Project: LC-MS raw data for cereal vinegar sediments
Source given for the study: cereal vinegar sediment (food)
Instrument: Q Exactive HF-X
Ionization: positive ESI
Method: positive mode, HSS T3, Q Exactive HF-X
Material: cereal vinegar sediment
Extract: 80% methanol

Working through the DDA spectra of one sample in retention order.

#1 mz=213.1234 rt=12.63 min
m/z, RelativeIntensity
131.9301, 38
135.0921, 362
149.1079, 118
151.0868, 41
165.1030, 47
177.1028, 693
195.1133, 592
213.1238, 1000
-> C10H17N2O3+; most likely C10H16N2O3 as [M+H]+. No structure assigned.
Possible structures for C10H16N2O3 [M+H]+ (probability): Cc1cnc(C)c(CC(O)C(O)CO)n1 (in silico) 8%; 4-(5,6-dimethylpyrazin-2-yl)butane-1,2,3-triol, Cc1ncc(CC(O)C(O)CO)nc1C 7%; Cc1cnc(CC(O)C(O)CO)c(C)n1 (in silico) 4%; none of these 81%
Peak assignments: m/z 135.0921 C8H11N2+ (loss of C2H6O3); m/z 149.1079 C9H13N2+ (loss of CH2O2 + H2O); m/z 151.0868 C8H11N2O+ (loss of C2H6O2); m/z 165.1030 C9H13N2O+ (loss of CH4O2); m/z 177.1028 C10H13N2O+ (loss of 2 H2O); m/z 195.1133 C10H15N2O2+ (loss of H2O); m/z 213.1238 precursor

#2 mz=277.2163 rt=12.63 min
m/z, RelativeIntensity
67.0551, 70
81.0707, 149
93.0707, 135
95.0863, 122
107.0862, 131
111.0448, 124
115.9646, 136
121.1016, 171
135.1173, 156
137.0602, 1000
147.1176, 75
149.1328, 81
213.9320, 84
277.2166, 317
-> Composition C18H29O2+; not identified further.
Peak assignments: m/z 67.0551 C5H7+; m/z 81.0707 C6H9+ (loss of C12H20O2); m/z 93.0707 C7H9+ (loss of C11H20O2); m/z 95.0863 C7H11+ (loss of C11H18O2); m/z 107.0862 C8H11+ (loss of C10H18O2); m/z 111.0448 C6H7O2+ (loss of C12H22); m/z 121.1016 C9H13+ (loss of C9H16O2); m/z 135.1173 C10H15+ (loss of C8H14O2); m/z 137.0602 C8H9O2+ (loss of C10H20); m/z 147.1176 C11H15+ (loss of C7H14O2); m/z 149.1328 C11H17+ (loss of C7H12O2); m/z 277.2166 precursor

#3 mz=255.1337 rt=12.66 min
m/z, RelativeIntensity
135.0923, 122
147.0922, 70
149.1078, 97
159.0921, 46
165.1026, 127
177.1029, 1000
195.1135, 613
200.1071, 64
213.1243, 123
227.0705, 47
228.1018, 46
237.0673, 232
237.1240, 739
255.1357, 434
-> C12H19N2O4+; most likely C12H18N2O4 as [M+H]+. No structure assigned.
Peak assignments: m/z 135.0923 C8H11N2+ (loss of C4H8O4); m/z 147.0922 C9H11N2+ (loss of C3H8O4); m/z 149.1078 C9H13N2+ (loss of C3H6O4); m/z 159.0921 C10H11N2+ (loss of C2H8O4); m/z 165.1026 C9H13N2O+ (loss of C3H6O3); m/z 177.1029 C10H13N2O+ (loss of C2H6O3); m/z 195.1135 C10H15N2O2+ (loss of C2H4O2); m/z 213.1243 C10H17N2O3+ (loss of C2H2O); m/z 237.1240 C12H17N2O3+ (loss of H2O); m/z 255.1357 precursor

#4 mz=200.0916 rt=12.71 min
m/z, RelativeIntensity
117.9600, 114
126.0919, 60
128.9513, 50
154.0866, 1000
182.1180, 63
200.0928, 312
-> Composition C9H14NO4+; not identified further. Class: Carboxylic acids and derivatives.
Peak assignments: m/z 126.0919 C7H12NO+ (loss of C2H2O3); m/z 154.0866 C8H12NO2+ (loss of CH2O2); m/z 200.0928 precursor

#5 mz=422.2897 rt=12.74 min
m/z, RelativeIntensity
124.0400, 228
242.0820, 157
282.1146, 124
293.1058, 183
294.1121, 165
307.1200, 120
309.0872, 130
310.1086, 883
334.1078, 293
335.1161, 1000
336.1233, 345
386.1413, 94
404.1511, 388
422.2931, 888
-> No confident match or formula.

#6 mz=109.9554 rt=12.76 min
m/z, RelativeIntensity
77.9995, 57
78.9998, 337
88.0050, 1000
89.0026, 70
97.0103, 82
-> Unassigned.

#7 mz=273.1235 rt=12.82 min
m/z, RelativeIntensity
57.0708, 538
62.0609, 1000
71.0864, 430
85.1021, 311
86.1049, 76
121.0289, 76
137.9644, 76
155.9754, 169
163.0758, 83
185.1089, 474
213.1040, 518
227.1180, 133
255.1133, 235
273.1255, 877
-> Tentative composition C15H17N2O3+.
Peak assignments: m/z 57.0708 C4H9+; m/z 62.0609 C2H8NO+; m/z 71.0864 C5H11+; m/z 121.0289 C7H5O2+ (loss of C8H12N2O); m/z 163.0758 C10H11O2+ (loss of C5H6N2O); m/z 185.1089 C12H13N2+ (loss of C3H4O3); m/z 213.1040 C13H13N2O+ (loss of C2H4O2); m/z 227.1180 C14H15N2O+ (loss of CH2O2); m/z 255.1133 C15H15N2O2+ (loss of H2O); m/z 273.1255 precursor

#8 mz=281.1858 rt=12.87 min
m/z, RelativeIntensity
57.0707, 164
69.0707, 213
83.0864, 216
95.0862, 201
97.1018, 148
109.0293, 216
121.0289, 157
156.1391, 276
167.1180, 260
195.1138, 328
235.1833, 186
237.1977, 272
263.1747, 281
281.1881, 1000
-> Composition C15H25N2O3+; not identified further.
Peak assignments: m/z 57.0707 C4H9+; m/z 69.0707 C5H9+; m/z 83.0864 C6H11+ (loss of C9H14N2O3); m/z 95.0862 C7H11+ (loss of C8H14N2O3); m/z 97.1018 C7H13+ (loss of C8H12N2O3); m/z 109.0293 C6H5O2+ (loss of C9H20N2O); m/z 121.0289 C7H5O2+ (loss of C8H20N2O); m/z 156.1391 C9H18NO+ (loss of C6H7NO2); m/z 167.1180 C9H15N2O+ (loss of C6H10O2); m/z 195.1138 C10H15N2O2+ (loss of C5H10O); m/z 237.1977 C14H25N2O+ (loss of CO2); m/z 281.1881 precursor

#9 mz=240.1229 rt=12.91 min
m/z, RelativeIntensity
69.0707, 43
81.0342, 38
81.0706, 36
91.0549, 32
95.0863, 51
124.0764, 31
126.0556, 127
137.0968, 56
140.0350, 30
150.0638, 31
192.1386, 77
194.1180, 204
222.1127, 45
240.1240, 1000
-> C12H18NO4+; most likely C12H17NO4 as [M+H]+. No structure assigned.
Peak assignments: m/z 69.0707 C5H9+ (loss of C7H9NO4); m/z 81.0342 C5H5O+ (loss of C7H13NO3); m/z 81.0706 C6H9+ (loss of C6H9NO4); m/z 91.0549 C7H7+ (loss of C5H11NO4); m/z 95.0863 C7H11+ (loss of C5H7NO4); m/z 124.0764 C7H10NO+ (loss of C5H8O3); m/z 126.0556 C6H8NO2+ (loss of C6H10O2); m/z 137.0968 C9H13O+ (loss of C3H5NO3); m/z 140.0350 C6H6NO3+ (loss of C6H12O); m/z 194.1180 C11H16NO2+ (loss of CH2O2); m/z 222.1127 C12H16NO3+ (loss of H2O); m/z 240.1240 precursor

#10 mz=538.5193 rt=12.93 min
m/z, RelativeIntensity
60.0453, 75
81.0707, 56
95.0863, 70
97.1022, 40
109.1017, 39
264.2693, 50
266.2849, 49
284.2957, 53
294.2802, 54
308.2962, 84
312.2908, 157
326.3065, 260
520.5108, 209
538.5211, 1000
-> Composition C34H68NO3+; not identified further.
Peak assignments: m/z 60.0453 C2H6NO+; m/z 81.0707 C6H9+; m/z 95.0863 C7H11+; m/z 97.1022 C7H13+; m/z 109.1017 C8H13+; m/z 264.2693 C18H34N+; m/z 266.2849 C18H36N+; m/z 284.2957 C18H38NO+; m/z 294.2802 C19H36NO+; m/z 308.2962 C20H38NO+; m/z 312.2908 C19H38NO2+; m/z 326.3065 C20H40NO2+; m/z 520.5108 C34H66NO2+ (loss of H2O); m/z 538.5211 precursor

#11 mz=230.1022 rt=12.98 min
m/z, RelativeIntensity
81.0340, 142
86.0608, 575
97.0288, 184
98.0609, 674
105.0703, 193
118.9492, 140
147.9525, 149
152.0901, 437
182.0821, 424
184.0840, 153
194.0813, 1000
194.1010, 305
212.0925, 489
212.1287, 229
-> Composition C10H16NO5+; not identified further.
Peak assignments: m/z 81.0340 C5H5O+ (loss of C5H11NO4); m/z 86.0608 C4H8NO+ (loss of C6H8O4); m/z 97.0288 C5H5O2+ (loss of C5H11NO3); m/z 98.0609 C5H8NO+ (loss of C5H8O4); m/z 105.0703 C8H9+ (loss of C2H7NO5); m/z 182.0821 C9H12NO3+ (loss of CH4O2); m/z 194.0813 C10H12NO3+ (loss of 2 H2O); m/z 212.0925 C10H14NO4+ (loss of H2O)

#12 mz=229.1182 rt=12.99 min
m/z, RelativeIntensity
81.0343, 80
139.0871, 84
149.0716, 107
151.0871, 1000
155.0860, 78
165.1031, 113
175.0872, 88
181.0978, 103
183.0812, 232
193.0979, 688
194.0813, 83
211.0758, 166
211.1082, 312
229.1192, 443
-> C10H17N2O4+; most likely C10H16N2O4 as [M+H]+. No structure assigned.
Peak assignments: m/z 81.0343 C5H5O+ (loss of C5H12N2O3); m/z 139.0871 C7H11N2O+ (loss of C3H6O3); m/z 149.0716 C8H9N2O+ (loss of C2H8O3); m/z 151.0871 C8H11N2O+ (loss of C2H6O3); m/z 165.1031 C9H13N2O+ (loss of CH2O2 + H2O); m/z 175.0872 C10H11N2O+ (loss of 3 H2O); m/z 181.0978 C9H13N2O2+ (loss of CH4O2); m/z 193.0979 C10H13N2O2+ (loss of 2 H2O); m/z 194.0813 C10H12NO3+ (loss of H2O + NH3); m/z 211.1082 C10H15N2O3+ (loss of H2O); m/z 229.1192 precursor

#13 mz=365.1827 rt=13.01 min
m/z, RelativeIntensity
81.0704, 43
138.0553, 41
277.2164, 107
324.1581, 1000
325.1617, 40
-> Not annotated.

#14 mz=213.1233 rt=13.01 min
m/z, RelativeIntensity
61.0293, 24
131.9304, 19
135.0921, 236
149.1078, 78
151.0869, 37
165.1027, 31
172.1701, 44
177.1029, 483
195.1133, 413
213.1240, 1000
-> Composition C10H17N2O3+; not identified further.
Peak assignments: m/z 61.0293 C2H5O2+ (loss of C8H12N2O); m/z 135.0921 C8H11N2+ (loss of C2H6O3); m/z 149.1078 C9H13N2+ (loss of CH2O2 + H2O); m/z 151.0869 C8H11N2O+ (loss of C2H6O2); m/z 165.1027 C9H13N2O+ (loss of CH4O2); m/z 177.1029 C10H13N2O+ (loss of 2 H2O); m/z 195.1133 C10H15N2O2+ (loss of H2O); m/z 213.1240 precursor

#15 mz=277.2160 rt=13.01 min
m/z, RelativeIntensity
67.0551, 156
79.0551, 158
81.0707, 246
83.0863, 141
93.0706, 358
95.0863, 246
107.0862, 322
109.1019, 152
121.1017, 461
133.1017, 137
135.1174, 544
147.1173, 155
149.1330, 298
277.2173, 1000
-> Composition C18H29O2+; not identified further.
Peak assignments: m/z 67.0551 C5H7+; m/z 79.0551 C6H7+ (loss of C12H22O2); m/z 81.0707 C6H9+ (loss of C12H20O2); m/z 83.0863 C6H11+ (loss of C12H18O2); m/z 93.0706 C7H9+ (loss of C11H20O2); m/z 95.0863 C7H11+ (loss of C11H18O2); m/z 107.0862 C8H11+ (loss of C10H18O2); m/z 109.1019 C8H13+ (loss of C10H16O2); m/z 121.1017 C9H13+ (loss of C9H16O2); m/z 133.1017 C10H13+ (loss of C8H16O2); m/z 135.1174 C10H15+ (loss of C8H14O2); m/z 147.1173 C11H15+ (loss of C7H14O2); m/z 149.1330 C11H17+ (loss of C7H12O2); m/z 277.2173 precursor

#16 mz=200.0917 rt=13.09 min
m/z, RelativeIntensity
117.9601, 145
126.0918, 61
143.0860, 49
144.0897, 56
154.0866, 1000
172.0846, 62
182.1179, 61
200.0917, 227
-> Composition C9H14NO4+; not identified further.
Peak assignments: m/z 126.0918 C7H12NO+ (loss of C2H2O3); m/z 154.0866 C8H12NO2+ (loss of CH2O2); m/z 200.0917 precursor

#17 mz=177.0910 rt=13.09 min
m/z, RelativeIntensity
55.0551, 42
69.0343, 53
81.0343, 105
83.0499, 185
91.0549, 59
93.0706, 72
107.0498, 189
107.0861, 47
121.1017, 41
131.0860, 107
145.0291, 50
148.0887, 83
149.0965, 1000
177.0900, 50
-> Composition C11H13O2+; not identified further.
Peak assignments: m/z 55.0551 C4H7+ (loss of C7H6O2); m/z 69.0343 C4H5O+ (loss of C7H8O); m/z 81.0343 C5H5O+ (loss of C6H8O); m/z 83.0499 C5H7O+ (loss of C6H6O); m/z 91.0549 C7H7+ (loss of C4H6O2); m/z 93.0706 C7H9+ (loss of C4H4O2); m/z 107.0498 C7H7O+ (loss of C4H6O); m/z 107.0861 C8H11+ (loss of C3H2O2); m/z 121.1017 C9H13+ (loss of C2O2); m/z 131.0860 C10H11+ (loss of CH2O2); m/z 149.0965 C10H13O+ (loss of CO); m/z 177.0900 precursor

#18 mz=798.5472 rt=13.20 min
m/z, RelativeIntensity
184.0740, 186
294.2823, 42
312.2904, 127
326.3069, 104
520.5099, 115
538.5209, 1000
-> C40H81NO12P+; most likely C40H80NO12P as [M+H]+. No structure assigned.
Peak assignments: m/z 184.0740 C5H15NO4P+; m/z 312.2904 C19H38NO2+; m/z 326.3069 C20H40NO2+; m/z 520.5099 C34H66NO2+; m/z 538.5209 C34H68NO3+

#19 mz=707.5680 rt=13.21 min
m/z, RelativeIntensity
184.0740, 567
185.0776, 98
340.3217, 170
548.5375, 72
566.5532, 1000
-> Composition C38H80N2O7P+; not identified further.
Peak assignments: m/z 184.0740 C5H15NO4P+; m/z 340.3217 C21H42NO2+; m/z 566.5532 C36H72NO3+ (loss of C2H8NO4P)

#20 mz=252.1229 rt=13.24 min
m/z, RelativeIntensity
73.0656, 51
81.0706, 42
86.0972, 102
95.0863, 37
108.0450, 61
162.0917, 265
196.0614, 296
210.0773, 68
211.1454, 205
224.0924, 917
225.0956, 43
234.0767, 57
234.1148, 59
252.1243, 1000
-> Composition C13H18NO4+; not identified further.
Peak assignments: m/z 73.0656 C4H9O+ (loss of C9H9NO3); m/z 81.0706 C6H9+ (loss of C7H9NO4); m/z 86.0972 C5H12N+ (loss of C8H6O4); m/z 95.0863 C7H11+ (loss of C6H7NO4); m/z 108.0450 C6H6NO+ (loss of C7H12O3); m/z 162.0917 C10H12NO+ (loss of C3H6O3); m/z 196.0614 C9H10NO4+ (loss of C4H8); m/z 210.0773 C10H12NO4+ (loss of C3H6); m/z 224.0924 C11H14NO4+ (loss of C2H4); m/z 252.1243 precursor

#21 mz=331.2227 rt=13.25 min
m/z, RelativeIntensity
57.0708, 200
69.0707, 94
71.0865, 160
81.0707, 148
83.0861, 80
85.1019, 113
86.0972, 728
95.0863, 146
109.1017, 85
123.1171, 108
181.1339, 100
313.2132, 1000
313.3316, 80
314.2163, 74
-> C16H31N2O5+ fits the precursor and fragments; [M+H]+ of C16H30N2O5. Structure not assigned.
Peak assignments: m/z 57.0708 C4H9+; m/z 69.0707 C5H9+; m/z 71.0865 C5H11+; m/z 81.0707 C6H9+; m/z 83.0861 C6H11+; m/z 85.1019 C6H13+; m/z 86.0972 C5H12N+; m/z 95.0863 C7H11+; m/z 109.1017 C8H13+; m/z 123.1171 C9H15+; m/z 181.1339 C10H17N2O+ (loss of C6H14O4); m/z 313.2132 C16H29N2O4+ (loss of H2O)

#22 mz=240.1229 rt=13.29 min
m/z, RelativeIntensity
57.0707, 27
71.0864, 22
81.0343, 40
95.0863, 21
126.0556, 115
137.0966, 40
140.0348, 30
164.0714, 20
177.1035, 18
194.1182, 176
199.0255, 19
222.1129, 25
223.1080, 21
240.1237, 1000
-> C12H18NO4+; most likely C12H17NO4 as [M+H]+. No structure assigned.
Peak assignments: m/z 57.0707 C4H9+ (loss of C8H9NO4); m/z 71.0864 C5H11+ (loss of C7H7NO4); m/z 81.0343 C5H5O+ (loss of C7H13NO3); m/z 95.0863 C7H11+ (loss of C5H7NO4); m/z 126.0556 C6H8NO2+ (loss of C6H10O2); m/z 137.0966 C9H13O+ (loss of C3H5NO3); m/z 140.0348 C6H6NO3+ (loss of C6H12O); m/z 164.0714 C9H10NO2+ (loss of C3H8O2); m/z 194.1182 C11H16NO2+ (loss of CH2O2); m/z 222.1129 C12H16NO3+ (loss of H2O); m/z 240.1237 precursor

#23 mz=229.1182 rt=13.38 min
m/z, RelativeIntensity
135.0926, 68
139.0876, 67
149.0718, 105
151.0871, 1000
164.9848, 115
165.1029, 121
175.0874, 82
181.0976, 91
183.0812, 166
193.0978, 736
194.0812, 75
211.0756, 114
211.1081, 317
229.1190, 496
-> C10H17N2O4+; most likely C10H16N2O4 as [M+H]+. No structure assigned.
Peak assignments: m/z 135.0926 C8H11N2+ (loss of C2H6O4); m/z 139.0876 C7H11N2O+ (loss of C3H6O3); m/z 149.0718 C8H9N2O+ (loss of C2H8O3); m/z 151.0871 C8H11N2O+ (loss of C2H6O3); m/z 165.1029 C9H13N2O+ (loss of CH2O2 + H2O); m/z 175.0874 C10H11N2O+ (loss of 3 H2O); m/z 181.0976 C9H13N2O2+ (loss of CH4O2); m/z 193.0978 C10H13N2O2+ (loss of 2 H2O); m/z 194.0812 C10H12NO3+ (loss of H2O + NH3); m/z 211.1081 C10H15N2O3+ (loss of H2O); m/z 229.1190 precursor

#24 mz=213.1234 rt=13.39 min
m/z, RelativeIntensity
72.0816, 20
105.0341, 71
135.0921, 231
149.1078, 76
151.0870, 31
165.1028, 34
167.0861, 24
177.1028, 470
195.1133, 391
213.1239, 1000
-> Composition C10H17N2O3+; not identified further. Class: Diazines.
Peak assignments: m/z 72.0816 C4H10N+ (loss of C6H7NO3); m/z 105.0341 C7H5O+ (loss of C3H12N2O2); m/z 135.0921 C8H11N2+ (loss of C2H6O3); m/z 149.1078 C9H13N2+ (loss of CH2O2 + H2O); m/z 151.0870 C8H11N2O+ (loss of C2H6O2); m/z 165.1028 C9H13N2O+ (loss of CH4O2); m/z 177.1028 C10H13N2O+ (loss of 2 H2O); m/z 195.1133 C10H15N2O2+ (loss of H2O); m/z 213.1239 precursor

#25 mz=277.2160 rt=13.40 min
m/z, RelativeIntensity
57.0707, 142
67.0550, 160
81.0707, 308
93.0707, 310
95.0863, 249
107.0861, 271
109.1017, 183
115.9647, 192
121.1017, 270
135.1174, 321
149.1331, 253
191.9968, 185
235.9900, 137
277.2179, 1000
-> Composition C18H29O2+; not identified further.
Peak assignments: m/z 57.0707 C4H9+; m/z 67.0550 C5H7+; m/z 81.0707 C6H9+ (loss of C12H20O2); m/z 93.0707 C7H9+ (loss of C11H20O2); m/z 95.0863 C7H11+ (loss of C11H18O2); m/z 107.0861 C8H11+ (loss of C10H18O2); m/z 109.1017 C8H13+ (loss of C10H16O2); m/z 121.1017 C9H13+ (loss of C9H16O2); m/z 135.1174 C10H15+ (loss of C8H14O2); m/z 149.1331 C11H17+ (loss of C7H12O2); m/z 277.2179 precursor

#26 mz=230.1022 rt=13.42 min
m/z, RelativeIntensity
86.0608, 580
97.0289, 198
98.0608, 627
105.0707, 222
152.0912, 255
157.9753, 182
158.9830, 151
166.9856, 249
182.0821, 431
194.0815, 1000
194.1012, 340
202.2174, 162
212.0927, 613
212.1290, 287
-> Composition C10H16NO5+; not identified further.
Peak assignments: m/z 86.0608 C4H8NO+ (loss of C6H8O4); m/z 97.0289 C5H5O2+ (loss of C5H11NO3); m/z 98.0608 C5H8NO+ (loss of C5H8O4); m/z 105.0707 C8H9+ (loss of C2H7NO5); m/z 182.0821 C9H12NO3+ (loss of CH4O2); m/z 194.0815 C10H12NO3+ (loss of 2 H2O); m/z 212.0927 C10H14NO4+ (loss of H2O)

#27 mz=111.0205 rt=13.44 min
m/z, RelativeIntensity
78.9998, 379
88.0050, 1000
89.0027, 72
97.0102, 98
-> Not annotated.

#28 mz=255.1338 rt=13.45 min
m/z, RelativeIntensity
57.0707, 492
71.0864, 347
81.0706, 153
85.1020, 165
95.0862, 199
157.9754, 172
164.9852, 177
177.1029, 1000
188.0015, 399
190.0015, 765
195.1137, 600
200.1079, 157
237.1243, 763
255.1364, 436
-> C12H19N2O4+; most likely C12H18N2O4 as [M+H]+. No structure assigned.
Peak assignments: m/z 57.0707 C4H9+ (loss of C8H10N2O4); m/z 71.0864 C5H11+ (loss of C7H8N2O4); m/z 81.0706 C6H9+ (loss of C6H10N2O4); m/z 85.1020 C6H13+ (loss of C6H6N2O4); m/z 95.0862 C7H11+ (loss of C5H8N2O4); m/z 177.1029 C10H13N2O+ (loss of C2H6O3); m/z 195.1137 C10H15N2O2+ (loss of C2H4O2); m/z 237.1243 C12H17N2O3+ (loss of H2O); m/z 255.1364 precursor

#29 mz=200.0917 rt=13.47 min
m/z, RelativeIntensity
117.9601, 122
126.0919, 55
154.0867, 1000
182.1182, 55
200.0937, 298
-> Composition C9H14NO4+; not identified further.
Peak assignments: m/z 126.0919 C7H12NO+ (loss of C2H2O3); m/z 154.0867 C8H12NO2+ (loss of CH2O2); m/z 200.0937 precursor

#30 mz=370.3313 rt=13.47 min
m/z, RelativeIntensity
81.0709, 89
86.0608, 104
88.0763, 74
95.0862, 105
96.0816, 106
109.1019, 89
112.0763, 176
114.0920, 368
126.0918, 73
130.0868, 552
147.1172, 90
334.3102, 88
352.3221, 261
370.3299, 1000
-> No annotation.
